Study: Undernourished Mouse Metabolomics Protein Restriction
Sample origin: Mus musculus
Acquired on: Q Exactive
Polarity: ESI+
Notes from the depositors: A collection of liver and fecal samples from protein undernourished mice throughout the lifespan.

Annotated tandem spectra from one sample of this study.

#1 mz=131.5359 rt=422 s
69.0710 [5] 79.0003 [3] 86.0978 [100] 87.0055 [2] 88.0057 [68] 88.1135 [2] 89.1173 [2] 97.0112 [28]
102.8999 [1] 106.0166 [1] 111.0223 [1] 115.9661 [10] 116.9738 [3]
Unknown.

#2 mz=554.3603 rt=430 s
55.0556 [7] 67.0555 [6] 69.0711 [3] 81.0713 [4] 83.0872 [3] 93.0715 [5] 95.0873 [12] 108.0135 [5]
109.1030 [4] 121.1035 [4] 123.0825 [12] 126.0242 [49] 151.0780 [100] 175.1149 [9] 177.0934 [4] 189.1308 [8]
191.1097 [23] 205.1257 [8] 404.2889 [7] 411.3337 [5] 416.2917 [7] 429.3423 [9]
Unassigned.

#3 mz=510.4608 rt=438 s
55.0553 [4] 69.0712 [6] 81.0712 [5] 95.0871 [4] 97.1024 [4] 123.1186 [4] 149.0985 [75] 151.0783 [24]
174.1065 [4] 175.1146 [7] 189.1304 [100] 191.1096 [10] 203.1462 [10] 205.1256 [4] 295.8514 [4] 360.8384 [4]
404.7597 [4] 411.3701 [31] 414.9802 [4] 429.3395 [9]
Unknown.

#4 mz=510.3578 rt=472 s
60.0811 [7](C3H10N+) 67.0544 [3] 69.0699 [3] 81.0699 [4](C6H9+) 86.0966 [32](C5H12N+) 93.0699 [3] 95.0858 [5](C7H11+) 104.1071 [7](C5H14NO+)
123.0805 [3] 125.0002 [16](C2H6O4P+) 126.0221 [6] 149.0964 [57](C10H13O+) 151.0756 [26](C9H11O2+) 177.0911 [3] 184.0737 [100](C5H15NO4P+) 189.1277 [3]
191.1072 [9](C12H15O2+) 205.1224 [4] 411.3642 [11] 429.3285 [2] 429.3740 [4] 510.3562 [7](C25H53NO7P+ precursor)
[M+H]+ of LPC 17:0, C25H52NO7P (rule-based lipid annotation). The spectrum gives chain length, not branching or attachment site.

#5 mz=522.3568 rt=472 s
55.0546 [2] 60.0811 [16](C3H10N+) 67.0544 [2] 69.0700 [3] 71.0730 [5] 81.0700 [2] 83.0855 [2] 86.0965 [49](C5H12N+)
93.0700 [1] 95.0857 [2] 98.9844 [2] 104.1072 [100](C5H14NO+) 125.0001 [25](C2H6O4P+) 184.0737 [89](C5H15NO4P+) 504.3454 [8](C26H51NO6P+ (loss of H2O)) 522.3559 [39](C26H53NO7P+ precursor)
Level 3: LPC 18:1 | C26H52NO7P | [M+H]+. The chain is known only by its carbons and double bonds.

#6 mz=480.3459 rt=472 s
55.0547 [1] 57.0338 [2] 58.0655 [2] 60.0811 [17](C3H10N+) 69.0700 [1] 71.0731 [10] 83.0857 [1] 86.0966 [76](C5H12N+)
98.9842 [7](H4O4P+) 104.1072 [94](C5H14NO+) 125.0001 [51](C2H6O4P+) 166.0628 [2] 181.0264 [13](C5H10O5P+) 184.0737 [29](C5H15NO4P+) 240.0997 [7](C8H19NO5P+) 480.3455 [100](C24H51NO6P+ precursor)
Composition C24H51NO6P+; not identified further. Class: Glycerophospholipids.

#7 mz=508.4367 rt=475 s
57.9303 [6] 69.0700 [5](C5H9+) 72.0807 [7] 81.0702 [6](C6H9+) 93.0704 [6](C7H9+) 94.9785 [5] 95.0858 [8](C7H11+) 107.8894 [5]
149.0964 [100](C10H13O+) 151.0752 [7](C9H11O2+) 165.0913 [20](C10H13O2+) 167.0711 [6](C9H11O3+) 214.8121 [5] 246.8281 [6] 354.6740 [6] 393.2077 [7]
400.8057 [6] 427.3600 [31](C29H47O2+ (loss of C2H11NO2))
Composition C31H58NO4+; not identified further.

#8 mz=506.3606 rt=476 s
56.0496 [1] 57.0338 [2] 58.0654 [2] 60.0811 [20](C3H10N+) 67.0547 [1] 69.0700 [1] 71.0731 [12] 81.0700 [4](C6H9+)
83.0856 [2] 86.0966 [90](C5H12N+) 95.0857 [3] 98.9843 [9](H4O4P+) 104.1072 [100](C5H14NO+) 123.1170 [2] 125.0002 [61](C2H6O4P+) 181.0265 [13](C5H10O5P+)
184.0739 [35](C5H15NO4P+) 206.2608 [1] 240.0998 [8](C8H19NO5P+) 266.7465 [1] 485.8181 [1] 506.3613 [95](C26H53NO6P+ precursor)
C26H53NO6P+; most likely C26H52NO6P as [M+H]+. No structure assigned.

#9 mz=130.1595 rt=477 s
50.9287 [1] 57.0702 [9](C4H9+ (loss of C4H11N)) 74.0237 [3] 74.0965 [9](C4H12N+ (loss of C4H8)) 77.9990 [7] 84.0809 [3] 87.0042 [35] 88.1122 [45](C5H14N+ (loss of C3H6))
96.0092 [2] 113.9640 [7] 130.1593 [100](C8H20N+ precursor)
Composition C8H20N+; not identified further. Class: Organonitrogen compounds. May be an in-source fragment.

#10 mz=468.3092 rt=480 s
55.0546 [5](C4H7+) 57.0703 [18](C4H9+) 62.0604 [37](C2H8NO+) 67.0544 [5](C5H7+) 71.0857 [21](C5H11+) 74.0801 [4] 79.0922 [5] 85.0758 [5]
85.1014 [10](C6H13+) 95.0857 [9](C7H11+) 97.1011 [5](C7H13+) 98.9839 [6](H4O4P+) 155.0120 [5] 157.8533 [7] 170.9122 [5] 192.8472 [6]
296.2955 [10](C19H38NO+) 327.2902 [100](C20H39O3+) 373.2324 [6](C16H38O7P+ (loss of C6H9N)) 407.2565 [10](C20H40O6P+ (loss of C2H7NO)) 436.0666 [5] 450.2960 [8](C22H45NO6P+ (loss of H2O))
[M+H]+ of LPE 17:0, C22H46NO7P (rule-based lipid annotation).

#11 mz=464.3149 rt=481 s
55.0546 [15] 58.0654 [7] 67.0545 [22] 69.0701 [16] 70.0652 [6](C4H8N+) 79.0543 [6](C6H7+) 81.0700 [25](C6H9+) 82.0653 [6](C5H8N+)
83.0856 [8](C6H11+) 84.0809 [21](C5H10N+) 93.0698 [6](C7H9+) 95.0858 [16](C7H11+) 98.9843 [17](H4O4P+) 109.1012 [8](C8H13+) 155.0100 [8](C3H8O5P+) 165.0915 [7]
173.0208 [7](C3H10O6P+) 292.3003 [84](C20H38N+) 310.3108 [72](C20H40NO+) 390.2762 [9](C20H41NO4P+ (loss of C3H6O2)) 446.3029 [51](C23H45NO5P+ (loss of H2O)) 464.3138 [100](C23H47NO6P+ precursor)
Level 3: C23H46NO6P | [M+H]+ | LPE O-18:2 or isomer. Double-bond position and branching are not determined.

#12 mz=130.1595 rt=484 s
57.0702 [10](C4H9+ (loss of C4H11N)) 59.0608 [1] 70.0655 [1] 72.0808 [3](C4H10N+ (loss of C4H10)) 74.0238 [3] 74.0965 [11](C4H12N+ (loss of C4H8)) 77.9989 [9] 79.9132 [1]
84.0807 [1] 86.0965 [2](C5H12N+ (loss of C3H8)) 87.0042 [36] 88.1122 [42](C5H14N+ (loss of C3H6)) 96.0094 [3] 113.9639 [5] 130.1593 [100](C8H20N+ precursor)
Composition C8H20N+; not identified further. May be an in-source fragment.

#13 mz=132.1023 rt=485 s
69.0701 [7](C5H9+ (loss of CH5NO2)) 72.0809 [2] 78.9993 [1] 86.0965 [100](C5H12N+ (loss of CH2O2)) 88.0044 [27] 89.0021 [16] 97.0097 [14] 98.0074 [4]
115.9643 [4] 116.9726 [1] 117.9597 [4] 132.1022 [3](C6H14NO2+ precursor)
C6H14NO2+; most likely C6H13NO2 as [M+H]+. No structure assigned.
Ranked candidates for C6H13NO2 [M+H]+: 0.13 Leucine, CC(C)CC(N)C(=O)O; 0.06 Isoleucine, CCC(C)C(N)C(=O)O; 0.04 Norleucine, CCCCC(N)C(=O)O; 0.77 other

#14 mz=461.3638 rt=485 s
55.0546 [6](C4H7+) 57.0702 [3] 67.0545 [9](C5H7+) 69.0701 [9](C5H9+) 81.0701 [22](C6H9+) 83.0857 [5](C6H11+) 93.0700 [3] 95.0857 [14](C7H11+)
107.0857 [4] 109.1015 [11](C8H13+) 119.0858 [4](C9H11+) 121.1014 [3] 123.1173 [6](C9H15+) 137.0963 [10](C9H13O+) 149.0965 [12](C10H13O+) 163.1121 [8](C11H15O+)
165.0914 [100](C10H13O2+) 177.0914 [9](C11H13O2+) 191.1071 [6](C12H15O2+) 205.1226 [10](C13H17O2+) 425.3417 [6](C29H45O2+ (loss of 2 H2O)) 443.3532 [13](C29H47O3+ (loss of H2O))
Composition C29H49O4+; not identified further.

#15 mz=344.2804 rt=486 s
55.0546 [14](C4H7+) 57.0702 [8](C4H9+) 67.0545 [8](C5H7+) 69.0701 [17](C5H9+) 72.0664 [3] 76.0394 [100](C2H6NO2+) 81.0702 [14](C6H9+) 83.0857 [13](C6H11+)
93.0701 [5](C7H9+) 95.0856 [15](C7H11+) 97.1013 [11](C7H13+) 107.0854 [5](C8H11+) 109.1010 [5](C8H13+) 111.0805 [4] 111.1171 [5](C8H15+) 121.1014 [13](C9H13+)
177.1628 [3] 181.9473 [3] 233.2259 [5](C17H29+) 251.2377 [5](C17H31O+ (loss of C2H7NO3)) 297.9777 [3] 326.2697 [33](C19H36NO3+ (loss of H2O))
Composition C19H38NO4+; not identified further.

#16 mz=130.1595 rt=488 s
53.0024 [1] 57.0702 [10](C4H9+ (loss of C4H11N)) 74.0237 [2] 74.0965 [11](C4H12N+ (loss of C4H8)) 77.9989 [9] 80.0268 [1] 84.0809 [2] 86.0063 [1]
86.0964 [1] 87.0042 [44] 88.1122 [45](C5H14N+ (loss of C3H6)) 96.0096 [2] 113.9640 [7] 130.1593 [100](C8H20N+ precursor)
Composition C8H20N+; not identified further. May be an in-source fragment.

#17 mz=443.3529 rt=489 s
55.0546 [6](C4H7+) 67.0544 [6](C5H7+) 69.0699 [9](C5H9+) 81.0701 [22](C6H9+) 83.0856 [5](C6H11+) 95.0858 [15](C7H11+) 97.1016 [5](C7H13+) 105.0698 [4]
109.1014 [13](C8H13+) 119.0858 [7](C9H11+) 123.1165 [7](C9H15+) 137.0963 [10](C9H13O+) 149.0964 [15](C10H13O+) 163.1122 [6](C11H15O+) 165.0913 [100](C10H13O2+) 175.1116 [4]
189.1279 [4] 191.1068 [7](C12H15O2+) 205.1230 [11](C13H17O2+) 289.2715 [4] 425.3414 [6](C29H45O2+ (loss of H2O)) 443.3524 [14](C29H47O3+ precursor)
Composition C29H47O3+; not identified further.

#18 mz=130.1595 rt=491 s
57.0702 [11](C4H9+ (loss of C4H11N)) 74.0235 [2] 74.0965 [11](C4H12N+ (loss of C4H8)) 77.9988 [7] 84.0809 [1] 86.0963 [2] 87.0041 [30] 88.1122 [48](C5H14N+ (loss of C3H6))
96.0096 [2] 112.9668 [1] 113.9639 [7] 130.1592 [100](C8H20N+ precursor)
Composition C8H20N+; not identified further. May be an in-source fragment.

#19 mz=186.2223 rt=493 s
50.9676 [1] 57.0701 [9](C4H9+) 61.9510 [2] 74.0965 [7](C4H12N+) 89.9484 [2] 100.9669 [2] 115.9542 [3] 116.9516 [3]
117.9602 [3] 118.9678 [8] 119.9757 [11] 130.1592 [21](C8H20N+ (loss of C4H8)) 186.2220 [100](C12H28N+ precursor)
Composition C12H28N+; not identified further.

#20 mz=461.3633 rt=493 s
51.9763 [4] 67.0545 [9](C5H7+) 69.0701 [7](C5H9+) 81.0700 [17](C6H9+) 95.0857 [12](C7H11+) 109.1013 [10](C8H13+) 122.0728 [5] 149.0968 [9](C10H13O+)
151.0760 [11](C9H11O2+) 165.0913 [100](C10H13O2+) 172.8009 [5] 177.0919 [9](C11H13O2+) 179.0708 [8](C10H11O3+) 191.1060 [5](C12H15O2+) 387.2878 [9](C25H39O3+ (loss of C4H10O)) 425.3388 [8](C29H45O2+ (loss of 2 H2O))
443.3531 [11](C29H47O3+ (loss of H2O))
Composition C29H49O4+; not identified further.

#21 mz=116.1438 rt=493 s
57.0704 [2] 60.0446 [2] 70.0654 [3] 72.0809 [2](C4H10N+ (loss of C3H8)) 74.0966 [45](C4H12N+ (loss of C3H6)) 81.0700 [1] 98.0966 [10] 100.1124 [2](C6H14N+ (loss of CH4))
116.1437 [100](C7H18N+ precursor)
C7H18N+; most likely C7H17N as [M+H]+. No structure assigned. Class: Organonitrogen compounds.
Ranked candidates for C7H17N [M+H]+: 0.10 N,N-diethylpropan-2-amine, CCN(CC)C(C)C; 0.06 CCCN(CC)CC; 0.84 other

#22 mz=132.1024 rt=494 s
69.0700 [6](C5H9+ (loss of CH5NO2)) 72.0807 [2] 86.0965 [100](C5H12N+ (loss of CH2O2)) 88.0044 [26] 89.0022 [15] 97.0098 [12] 98.0074 [5] 100.0143 [1]
115.9642 [4] 116.9720 [2] 117.9597 [3] 121.8697 [1] 132.1022 [2](C6H14NO2+ precursor)
C6H14NO2+; most likely C6H13NO2 as [M+H]+. No structure assigned. Class: Carboxylic acids and derivatives.
Ranked candidates for C6H13NO2 [M+H]+: 0.13 Leucine, CC(C)CC(N)C(=O)O; 0.06 Isoleucine, CCC(C)C(N)C(=O)O; 0.04 Norleucine, CCCCC(N)C(=O)O; 0.77 other

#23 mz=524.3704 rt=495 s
50.9062 [3] 55.0546 [7](C4H7+) 60.0811 [11](C3H10N+) 67.0545 [4](C5H7+) 71.0733 [5] 81.0699 [4] 86.0966 [39](C5H12N+) 95.0859 [6](C7H11+)
104.1072 [38](C5H14NO+) 120.9788 [3] 125.0001 [24](C2H6O4P+) 137.0974 [4] 165.0914 [17](C10H13O2+) 184.0739 [100](C5H15NO4P+) 387.2920 [5](C25H39O3+) 443.3512 [7]
461.3644 [16] 524.3734 [20](C26H55NO7P+ precursor)
Lipid: LPC 18:0 (C26H54NO7P, [M+H]+). Branching and the place of the chain on the backbone are not determined.

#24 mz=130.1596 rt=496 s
57.0703 [10](C4H9+ (loss of C4H11N)) 74.0237 [2] 74.0966 [12](C4H12N+ (loss of C4H8)) 77.9991 [7] 84.0811 [1] 85.0651 [2] 86.0964 [1] 87.0043 [24]
88.1123 [42](C5H14N+ (loss of C3H6)) 96.0094 [2] 113.9642 [3] 130.1595 [100](C8H20N+ precursor)
Composition C8H20N+; not identified further. Class: Organonitrogen compounds. May be an in-source fragment.

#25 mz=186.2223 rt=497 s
57.0702 [8](C4H9+) 74.0965 [5](C4H12N+) 100.9674 [3] 115.9545 [2] 116.9516 [2] 118.9674 [11] 119.9749 [9] 130.1590 [15](C8H20N+ (loss of C4H8))
163.9659 [2] 186.2219 [100](C12H28N+ precursor)
Composition C12H28N+; not identified further.
